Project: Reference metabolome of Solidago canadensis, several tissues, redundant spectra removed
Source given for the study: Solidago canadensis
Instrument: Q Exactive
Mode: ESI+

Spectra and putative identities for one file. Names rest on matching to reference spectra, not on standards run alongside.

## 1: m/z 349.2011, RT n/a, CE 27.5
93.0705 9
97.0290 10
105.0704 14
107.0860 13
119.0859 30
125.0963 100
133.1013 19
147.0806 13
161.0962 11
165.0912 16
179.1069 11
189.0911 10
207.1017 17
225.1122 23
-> Ion formula C20H29O5+; adduct and structure open.

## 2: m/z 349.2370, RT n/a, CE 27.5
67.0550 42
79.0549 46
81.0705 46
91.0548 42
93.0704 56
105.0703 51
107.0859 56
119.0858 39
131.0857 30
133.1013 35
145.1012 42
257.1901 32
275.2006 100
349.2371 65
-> Ion formula C21H33O4+; adduct and structure open.

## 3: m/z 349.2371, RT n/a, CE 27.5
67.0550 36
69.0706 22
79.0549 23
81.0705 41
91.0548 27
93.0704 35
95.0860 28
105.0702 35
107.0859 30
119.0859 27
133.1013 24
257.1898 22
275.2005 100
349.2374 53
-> Ion formula C21H33O4+; adduct and structure open.
Possible structures for C21H34O5 [M+H-H2O]+ (probability): 0.38 CCC=CCC1C(=O)C=CC1CCCCCCCC(=O)OCC(O)CO; 0.62 none of these

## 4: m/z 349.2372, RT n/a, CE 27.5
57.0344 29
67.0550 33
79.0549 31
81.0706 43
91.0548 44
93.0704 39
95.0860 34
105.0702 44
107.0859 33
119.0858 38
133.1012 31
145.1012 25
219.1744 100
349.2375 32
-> Ion formula C21H33O4+; adduct and structure open.

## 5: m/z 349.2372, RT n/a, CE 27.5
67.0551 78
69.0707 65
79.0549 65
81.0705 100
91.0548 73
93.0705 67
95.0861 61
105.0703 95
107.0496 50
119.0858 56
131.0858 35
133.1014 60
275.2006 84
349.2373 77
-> Ion formula C21H33O4+; adduct and structure open.
Possible structures for C21H34O5 [M+H-H2O]+ (probability): 0.38 CCC=CCC1C(=O)C=CC1CCCCCCCC(=O)OCC(O)CO; 0.62 none of these

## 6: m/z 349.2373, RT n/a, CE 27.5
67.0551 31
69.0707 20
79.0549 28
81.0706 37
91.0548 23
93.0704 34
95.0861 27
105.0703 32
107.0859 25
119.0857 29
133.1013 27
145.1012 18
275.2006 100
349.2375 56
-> Ion formula C21H33O4+; adduct and structure open.
Possible structures for C21H34O5 [M+H-H2O]+ (probability): 0.38 CCC=CCC1C(=O)C=CC1CCCCCCCC(=O)OCC(O)CO; 0.62 none of these

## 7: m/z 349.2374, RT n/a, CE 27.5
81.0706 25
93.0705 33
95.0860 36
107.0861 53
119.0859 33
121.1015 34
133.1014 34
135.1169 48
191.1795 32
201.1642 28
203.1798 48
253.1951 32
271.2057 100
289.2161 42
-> C21H33O4+; most likely C21H32O4 as [M+H]+. No structure assigned.
Possible structures for C21H32O4 [M+H]+ (probability): 0.07 Negundoin c, CC(=O)OC1CCC2(C)C(CCC(C)C23CCC(=CC=O)O3)C1(C)C; 0.05 CC(=O)OC1CCC2C3CCC4CC(=O)OCCC4(C)C3CCC12C; 0.04 CC(=O)OC1C(=O)CC2C3CCC4CC(O)CCC4(C)C3CCC12C; 0.03 CC(=O)OC1CCC2(C)C(CCC3C4CCC(=O)OC4(C)CCC32)C1; 0.81 none of these

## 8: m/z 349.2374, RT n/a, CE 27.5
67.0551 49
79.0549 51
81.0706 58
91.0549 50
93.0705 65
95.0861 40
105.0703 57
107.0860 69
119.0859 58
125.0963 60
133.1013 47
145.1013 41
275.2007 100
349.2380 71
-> Peaks explained: 275.2007 C18H27O2+, 107.0860 C8H11+, 93.0705 C7H9+. Ion formula C21H33O4+; adduct and structure open.
Possible structures for C21H34O5 [M+H-H2O]+ (probability): 0.38 CCC=CCC1C(=O)C=CC1CCCCCCCC(=O)OCC(O)CO; 0.62 none of these

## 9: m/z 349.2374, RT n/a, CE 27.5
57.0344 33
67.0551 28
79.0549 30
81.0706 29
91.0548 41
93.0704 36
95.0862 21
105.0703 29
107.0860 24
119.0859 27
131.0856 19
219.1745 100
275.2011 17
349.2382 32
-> Ion formula C21H33O4+; adduct and structure open.

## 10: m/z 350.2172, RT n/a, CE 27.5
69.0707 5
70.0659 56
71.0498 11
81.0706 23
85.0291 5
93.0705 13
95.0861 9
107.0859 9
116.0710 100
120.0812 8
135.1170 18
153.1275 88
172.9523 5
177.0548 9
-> Peaks explained: 153.1275 C10H17O+, 135.1170 C10H15+, 95.0861 C7H11+, 93.0705 C7H9+, 81.0706 C6H9+, 71.0498 C4H7O+. Ion formula C16H32NO7+; adduct and structure open.

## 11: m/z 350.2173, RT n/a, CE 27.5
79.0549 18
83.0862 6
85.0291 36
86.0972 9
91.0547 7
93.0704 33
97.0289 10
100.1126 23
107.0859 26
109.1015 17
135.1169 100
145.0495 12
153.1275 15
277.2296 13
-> Ion formula C16H32NO7+; adduct and structure open.

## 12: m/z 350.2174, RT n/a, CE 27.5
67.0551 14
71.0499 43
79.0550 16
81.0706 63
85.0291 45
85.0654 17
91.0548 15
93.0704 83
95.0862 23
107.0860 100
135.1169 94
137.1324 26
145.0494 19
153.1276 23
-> Ion formula C16H32NO7+; adduct and structure open.

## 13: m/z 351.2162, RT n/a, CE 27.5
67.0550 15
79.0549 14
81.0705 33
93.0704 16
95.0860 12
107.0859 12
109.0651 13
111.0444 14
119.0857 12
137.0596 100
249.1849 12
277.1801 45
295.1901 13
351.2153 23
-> Fragment formulas: 277.1801 C17H25O3+, 137.0596 C8H9O2+, 93.0704 C7H9+, 81.0705 C6H9+. Ion formula C20H31O5+; adduct and structure open.

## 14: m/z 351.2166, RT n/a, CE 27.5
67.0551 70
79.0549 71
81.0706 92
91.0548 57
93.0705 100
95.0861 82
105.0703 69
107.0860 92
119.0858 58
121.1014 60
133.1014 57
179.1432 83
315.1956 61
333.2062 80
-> C20H31O5+ fits the precursor and fragments; [M+H]+ of C20H30O5. Structure not assigned.

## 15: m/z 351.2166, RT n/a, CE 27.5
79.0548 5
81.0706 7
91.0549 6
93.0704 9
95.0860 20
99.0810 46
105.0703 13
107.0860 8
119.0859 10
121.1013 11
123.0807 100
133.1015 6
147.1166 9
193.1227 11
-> Ion formula C20H31O5+; adduct and structure open.

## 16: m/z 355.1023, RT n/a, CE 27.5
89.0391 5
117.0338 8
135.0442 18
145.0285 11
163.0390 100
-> Main product ions: 163.0390 C9H7O3+, 135.0442 C8H7O2+. Level 2: Chlorogenic Acid | C16H18O9 | [M+H]+ | O=C(C=Cc1ccc(O)c(O)c1)OC1CC(O)(C(=O)O)CC(O)C1O Ambiguous: Cryptochlorogenic acid (O=C(C=Cc1ccc(O)c(O)c1)OC1C(O)CC(O)(C(=O)O)CC1O) fits too.

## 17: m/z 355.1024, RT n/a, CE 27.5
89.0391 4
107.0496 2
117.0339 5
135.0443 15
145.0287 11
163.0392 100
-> [M+H]+, C16H18O9, O=C(C=Cc1ccc(O)c(O)c1)OC1CC(O)(C(=O)O)CC(O)C1O, Chlorogenic Acid [level 2] Ambiguous: Cryptochlorogenic acid (O=C(C=Cc1ccc(O)c(O)c1)OC1C(O)CC(O)(C(=O)O)CC1O) fits too.

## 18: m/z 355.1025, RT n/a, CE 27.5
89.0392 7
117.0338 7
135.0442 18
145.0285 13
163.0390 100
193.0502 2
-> Fragment formulas: 163.0390 C9H7O3+, 145.0285 C9H5O2+, 135.0442 C8H7O2+, 117.0338 C8H5O+, 89.0392 C7H5+. Level 2: Chlorogenic Acid | C16H18O9 | [M+H]+ | C1C(O)C(O)C(OC(=O)C=Cc2ccc(O)c(O)c2)CC1(O)C(=O)O Ambiguous: Cryptochlorogenic acid (O=C(C=Cc1ccc(O)c(O)c1)OC1C(O)CC(O)(C(=O)O)CC1O) fits too.

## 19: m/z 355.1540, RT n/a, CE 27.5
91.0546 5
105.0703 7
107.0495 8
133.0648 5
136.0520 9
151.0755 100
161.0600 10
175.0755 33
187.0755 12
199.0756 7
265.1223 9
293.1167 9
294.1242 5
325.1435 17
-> Peaks explained: 325.1435 C20H21O4+, 265.1223 C18H17O2+, 187.0755 C12H11O2+, 175.0755 C11H11O2+, 161.0600 C10H9O2+, 151.0755 C9H11O2+. Ion formula C21H23O5+; adduct and structure open.

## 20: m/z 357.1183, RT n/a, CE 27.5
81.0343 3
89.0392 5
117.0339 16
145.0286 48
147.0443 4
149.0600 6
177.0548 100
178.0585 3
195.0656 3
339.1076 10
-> C16H21O9+; most likely C16H20O9 as [M+H]+. No structure assigned.
Possible structures for C16H20O9 [M+H]+ (probability): 0.20 Feruloyl Hexoside, COc1cc(C=CC(=O)OC2OC(CO)C(O)C(O)C2O)ccc1O; 0.08 HY-N2723, COc1cc(C=CC(=O)OCC2OC(O)C(O)C(O)C2O)ccc1O; 0.72 none of these

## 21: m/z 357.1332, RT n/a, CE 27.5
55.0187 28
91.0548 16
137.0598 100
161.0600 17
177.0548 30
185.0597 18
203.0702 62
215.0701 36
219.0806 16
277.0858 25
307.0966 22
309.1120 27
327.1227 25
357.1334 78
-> Fragments: 309.1120 C19H17O4+, 215.0701 C13H11O3+, 203.0702 C12H11O3+, 177.0548 C10H9O3+, 137.0598 C8H9O2+, 55.0187 C3H3O+. Ion formula C20H21O6+; adduct and structure open.

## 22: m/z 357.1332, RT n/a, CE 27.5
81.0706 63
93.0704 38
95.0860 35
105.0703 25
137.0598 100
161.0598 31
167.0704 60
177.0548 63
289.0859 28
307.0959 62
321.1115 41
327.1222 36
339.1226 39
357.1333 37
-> Peaks explained: 177.0548 C10H9O3+, 137.0598 C8H9O2+, 81.0706 C6H9+. Ion formula C20H21O6+; adduct and structure open.

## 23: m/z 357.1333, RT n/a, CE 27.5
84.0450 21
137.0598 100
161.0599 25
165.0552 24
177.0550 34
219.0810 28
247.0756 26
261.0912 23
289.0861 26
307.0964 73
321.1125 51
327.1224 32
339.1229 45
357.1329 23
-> Ion formula C20H21O6+; adduct and structure open.

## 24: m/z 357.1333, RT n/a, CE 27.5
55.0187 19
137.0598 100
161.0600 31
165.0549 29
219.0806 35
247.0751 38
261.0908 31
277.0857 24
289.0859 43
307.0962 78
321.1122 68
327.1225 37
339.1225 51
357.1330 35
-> Ion formula C20H21O6+; adduct and structure open.

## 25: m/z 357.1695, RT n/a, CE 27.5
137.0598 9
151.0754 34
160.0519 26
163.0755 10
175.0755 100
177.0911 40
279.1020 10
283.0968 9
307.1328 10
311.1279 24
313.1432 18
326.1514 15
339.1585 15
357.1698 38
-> Ion formula C21H25O5+; adduct and structure open.

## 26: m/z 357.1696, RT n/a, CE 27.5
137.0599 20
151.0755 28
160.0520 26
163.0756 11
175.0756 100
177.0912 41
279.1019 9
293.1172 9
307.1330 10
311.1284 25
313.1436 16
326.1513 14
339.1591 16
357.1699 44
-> Ion formula C21H25O5+; adduct and structure open.

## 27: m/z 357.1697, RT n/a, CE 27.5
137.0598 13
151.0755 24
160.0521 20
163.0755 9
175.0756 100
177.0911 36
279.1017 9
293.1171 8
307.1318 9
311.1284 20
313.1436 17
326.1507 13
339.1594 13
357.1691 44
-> Ion formula C21H25O5+; adduct and structure open.

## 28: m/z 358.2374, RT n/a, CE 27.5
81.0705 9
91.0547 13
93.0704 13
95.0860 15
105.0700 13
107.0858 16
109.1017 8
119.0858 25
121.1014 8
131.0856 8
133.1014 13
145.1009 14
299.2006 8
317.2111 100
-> Ion formula C22H32NO3+; adduct and structure open.

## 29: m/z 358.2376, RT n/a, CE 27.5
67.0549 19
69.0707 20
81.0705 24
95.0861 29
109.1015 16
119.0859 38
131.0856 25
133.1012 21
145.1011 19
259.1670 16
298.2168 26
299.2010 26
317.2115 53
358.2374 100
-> Fragments: 317.2115 C20H29O3+, 119.0859 C9H11+. Ion formula C22H32NO3+; adduct and structure open.

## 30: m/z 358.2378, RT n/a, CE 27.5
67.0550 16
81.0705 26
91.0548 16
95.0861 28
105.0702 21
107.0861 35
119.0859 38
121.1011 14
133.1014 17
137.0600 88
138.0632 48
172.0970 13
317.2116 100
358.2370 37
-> Ion formula C22H32NO3+; adduct and structure open.

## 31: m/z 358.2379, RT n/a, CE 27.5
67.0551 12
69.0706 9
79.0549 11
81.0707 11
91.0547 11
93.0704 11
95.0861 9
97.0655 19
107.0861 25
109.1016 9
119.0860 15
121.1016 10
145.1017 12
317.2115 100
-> Fragments: 317.2115 C20H29O3+, 107.0861 C8H11+. Ion formula C22H32NO3+; adduct and structure open.

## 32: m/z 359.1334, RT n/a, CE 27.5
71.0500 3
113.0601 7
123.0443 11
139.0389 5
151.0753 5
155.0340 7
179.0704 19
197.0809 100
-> C16H23O9+; most likely C16H22O9 as [M+H]+. No structure assigned.

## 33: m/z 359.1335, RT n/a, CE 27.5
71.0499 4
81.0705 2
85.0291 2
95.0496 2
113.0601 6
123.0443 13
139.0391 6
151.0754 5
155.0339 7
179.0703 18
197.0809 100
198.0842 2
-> C16H23O9+; most likely C16H22O9 as [M+H]+. No structure assigned. Class: Organooxygen compounds.
